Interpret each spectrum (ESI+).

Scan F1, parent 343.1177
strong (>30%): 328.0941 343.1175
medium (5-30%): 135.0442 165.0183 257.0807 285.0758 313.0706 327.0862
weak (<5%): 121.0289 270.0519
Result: Ion C19H19O6+, likely [M+H]+ of C19H18O6; structure open. Estimated probability 1.00. Energy setting: 27.5.
Annotated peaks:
  121.0289 = C7H5O2+
  135.0442 = C8H7O2+
  165.0183 = C8H5O4+
  257.0807 = C15H13O4+ loss of C4H6O2
  285.0758 = C16H13O5+ loss of C3H6O
  313.0706 = C17H13O6+ loss of C2H6
  327.0862 = C18H15O6+ loss of CH4
  328.0941 = C18H16O6+•
  343.1175 = C19H19O6+ (precursor)

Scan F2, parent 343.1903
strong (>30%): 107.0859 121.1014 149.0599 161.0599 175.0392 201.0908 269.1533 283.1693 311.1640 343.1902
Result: Ion formula C21H27O4+; adduct and structure open. Estimated probability 0.97. Energy setting: 27.5.
Annotated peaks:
  107.0859 = C8H11+
  121.1014 = C9H13+
  149.0599 = C9H9O2+
  161.0599 = C10H9O2+
  175.0392 = C10H7O3+
  201.0908 = C13H13O2+
  269.1533 = C18H21O2+ loss of C3H6O2
  283.1693 = C19H23O2+ loss of C2H4O2
  311.1640 = C20H23O3+ loss of CH4O
  343.1902 = C21H27O4+ (precursor)

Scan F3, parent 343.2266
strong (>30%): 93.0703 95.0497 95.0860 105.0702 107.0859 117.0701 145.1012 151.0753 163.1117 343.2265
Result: Ion formula C22H31O3+; adduct and structure open. Estimated probability 1.00. Energy setting: 27.5.
Annotated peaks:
  93.0703 = C7H9+
  95.0497 = C6H7O+
  95.0860 = C7H11+
  105.0702 = C8H9+
  107.0859 = C8H11+
  117.0701 = C9H9+
  145.1012 = C11H13+
  151.0753 = C9H11O2+
  163.1117 = C11H15O+
  343.2265 = C22H31O3+ (precursor)

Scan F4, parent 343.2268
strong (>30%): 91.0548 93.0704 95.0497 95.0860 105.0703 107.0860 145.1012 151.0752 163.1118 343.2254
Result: Ion formula C22H31O3+; adduct and structure open. Estimated probability 1.00. Energy setting: 27.5.
Annotated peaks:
  91.0548 = C7H7+
  93.0704 = C7H9+
  95.0497 = C6H7O+
  95.0860 = C7H11+
  105.0703 = C8H9+
  107.0860 = C8H11+
  145.1012 = C11H13+
  151.0752 = C9H11O2+
  163.1118 = C11H15O+
  343.2254 = C22H31O3+ (precursor)

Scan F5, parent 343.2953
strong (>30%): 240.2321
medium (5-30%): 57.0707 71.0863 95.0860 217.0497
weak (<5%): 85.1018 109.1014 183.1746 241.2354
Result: Neutral formula C19H38N2O3 ([M+H]+); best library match Lauramidopropyl betaine, SMILES CCCCCCCCCCCC(=O)NCCC[N+](C)(C)CC(=O)[O-]. Branching and double-bond position are not determined by this spectrum. Energy setting: 27.5.
Annotated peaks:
  57.0707 = C4H9+
  71.0863 = C5H11+
  85.1018 = C6H13+
  95.0860 = C7H11+
  109.1014 = C8H13+
  183.1746 = C12H23O+
  240.2321 = C15H30NO+

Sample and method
Organism listed for the study: Albizia julibrissin
MS platform: Q Exactive
Study: Reference metabolome of Albizia julibrissin, several tissues, redundant spectra removed
